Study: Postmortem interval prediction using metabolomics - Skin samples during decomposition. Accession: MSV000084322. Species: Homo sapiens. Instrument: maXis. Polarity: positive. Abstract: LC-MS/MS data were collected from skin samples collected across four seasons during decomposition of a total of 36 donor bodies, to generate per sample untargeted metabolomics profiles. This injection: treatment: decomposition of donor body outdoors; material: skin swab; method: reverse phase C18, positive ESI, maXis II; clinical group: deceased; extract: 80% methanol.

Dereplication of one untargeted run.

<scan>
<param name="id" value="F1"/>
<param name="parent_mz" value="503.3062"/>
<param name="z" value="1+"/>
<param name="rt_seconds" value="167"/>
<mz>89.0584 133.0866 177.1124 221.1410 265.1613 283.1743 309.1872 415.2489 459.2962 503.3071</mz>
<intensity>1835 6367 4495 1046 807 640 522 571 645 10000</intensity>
<label>"C4H9O2+" "C6H13O3+" "C8H17O4+" "" "C19H21O+" "C12H27O7+" "" "" "" "precursor"</label>
</scan>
Level 3: C22H46O12 | [M+H]+ | undecaethylene glycol or isomer | OCCOCCOCCOCCOCCOCCOCCOCCOCCOCCOCCO

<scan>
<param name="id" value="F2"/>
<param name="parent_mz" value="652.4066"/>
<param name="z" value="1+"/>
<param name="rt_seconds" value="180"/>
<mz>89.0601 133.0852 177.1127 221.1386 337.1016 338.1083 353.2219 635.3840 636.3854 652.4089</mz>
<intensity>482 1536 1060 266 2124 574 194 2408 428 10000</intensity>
<label>"C4H9O2+" "C6H13O3+" "C8H17O4+" "C10H21O5+" "" "C12H20NO10+" "" "C28H59O15+" "" "precursor"</label>
</scan>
Ion formula C28H62NO15+; adduct and structure open.

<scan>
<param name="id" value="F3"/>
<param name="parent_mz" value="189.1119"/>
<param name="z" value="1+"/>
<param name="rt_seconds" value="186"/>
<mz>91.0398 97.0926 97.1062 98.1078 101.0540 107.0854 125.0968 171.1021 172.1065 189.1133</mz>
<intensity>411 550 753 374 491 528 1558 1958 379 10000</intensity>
<label>"C3H7O3+" "" "" "" "" "C8H11+" "C8H13O+" "C9H15O3+" "" "precursor"</label>
</scan>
Likely formula C9H16O4 ([M+H]+, ion C9H17O4+).
Structure candidates for C9H16O4 [M+H]+, most likely first: Azelaic acid, O=C(O)CCCCCCCC(=O)O (38%); none of these (62%)

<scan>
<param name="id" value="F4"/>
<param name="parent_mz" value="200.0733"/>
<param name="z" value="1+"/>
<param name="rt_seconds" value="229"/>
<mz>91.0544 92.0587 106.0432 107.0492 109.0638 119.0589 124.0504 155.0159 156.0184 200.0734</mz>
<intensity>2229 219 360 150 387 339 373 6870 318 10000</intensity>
<label>"C7H7+" "" "" "" "C7H9O+" "" "" "C7H7O2S+" "" "precursor"</label>
</scan>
Ion formula C9H14NO2S+; adduct and structure open.

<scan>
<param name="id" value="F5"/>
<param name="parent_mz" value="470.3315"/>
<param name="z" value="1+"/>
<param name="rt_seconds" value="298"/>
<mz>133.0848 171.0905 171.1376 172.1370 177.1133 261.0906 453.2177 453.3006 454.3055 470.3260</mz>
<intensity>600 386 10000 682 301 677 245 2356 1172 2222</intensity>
<label>"C6H13O3+" "" "C10H19O2+" "" "" "" "" "" "" ""</label>
</scan>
Likely formula C22H44O9 ([M+NH4]+, ion C22H48NO9+).
Structure candidates for C22H44O9 [M+NH4]+, most likely first: CCCCCCCC(=O)OCCOCCOCCOCCOCCOCCOCCO (49%); CCCCC(CC)C(=O)OCCOCCOCCOCCOCCOCCOCCO (25%); none of these (26%)

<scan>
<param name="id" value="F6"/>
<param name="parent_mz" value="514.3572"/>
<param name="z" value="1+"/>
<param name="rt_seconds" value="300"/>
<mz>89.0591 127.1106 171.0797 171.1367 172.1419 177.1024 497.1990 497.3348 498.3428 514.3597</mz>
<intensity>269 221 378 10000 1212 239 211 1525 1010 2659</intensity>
<label>"" "" "" "C10H19O2+" "" "" "" "C24H49O10+" "" "precursor"</label>
</scan>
Likely formula C24H48O10 ([M+NH4]+, ion C24H52NO10+). Class: Fatty Acyls.
Structure candidates for C24H48O10 [M+NH4]+, most likely first: CCCCCCCC(=O)OCCOCCOCCOCCOCCOCCOCCOCCO (42%); CCCCC(CC)C(=O)OCCOCCOCCOCCOCCOCCOCCOCCO (23%); none of these (35%)

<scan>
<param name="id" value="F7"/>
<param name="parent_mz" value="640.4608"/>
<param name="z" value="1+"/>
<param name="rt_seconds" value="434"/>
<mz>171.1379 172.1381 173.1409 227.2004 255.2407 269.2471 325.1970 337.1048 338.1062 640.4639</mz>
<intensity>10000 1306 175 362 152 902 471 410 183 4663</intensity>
<label>"C10H19O2+" "" "" "" "" "C17H33O2+" "C25H25+" "" "" "precursor"</label>
</scan>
Likely formula C32H62O11 ([M+NH4]+, ion C32H66NO11+).
Structure candidates for C32H62O11 [M+NH4]+, most likely first: CCCCCCCC(=O)OCCOCCOCCOCCOCCOCCOCCOCCOC(=O)CCCCCCC (49%); CCCCCCCC(=O)OCCOCCOCCOCCOCCOCCOCCOCCOC(=O)C(CC)CCCC (5%); none of these (46%)

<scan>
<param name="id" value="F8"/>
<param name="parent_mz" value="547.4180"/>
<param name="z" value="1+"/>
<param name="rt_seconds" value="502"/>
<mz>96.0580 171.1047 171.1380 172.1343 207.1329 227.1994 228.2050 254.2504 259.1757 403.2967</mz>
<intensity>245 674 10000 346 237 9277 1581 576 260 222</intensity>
<label>"" "" "C10H19O2+" "" "" "C14H27O2+" "" "" "" ""</label>
</scan>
Ion formula C30H59O8+; adduct and structure open. This ion alone may not settle the call.

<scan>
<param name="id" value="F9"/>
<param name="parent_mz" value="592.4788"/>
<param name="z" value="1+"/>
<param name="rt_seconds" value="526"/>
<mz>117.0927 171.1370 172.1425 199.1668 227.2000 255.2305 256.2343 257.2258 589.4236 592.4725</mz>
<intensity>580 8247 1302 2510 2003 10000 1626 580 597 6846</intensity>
<label>"C6H13O2+" "C10H19O2+" "" "" "C14H27O2+" "C16H31O2+" "" "C19H29+" "" "precursor"</label>
</scan>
Likely formula C32H62O8 ([M+NH4]+, ion C32H66NO8+).
Structure candidates for C32H62O8 [M+NH4]+, most likely first: CCCCCCCCCCCCCC(=O)OCCOCCOCCOCCOCCOC(=O)CCCCCCC (in silico) (20%); CCCCCCCCCCCC(=O)OCCOCCOCCOCCOCCOC(=O)CCCCCCCCC (4%); none of these (76%)
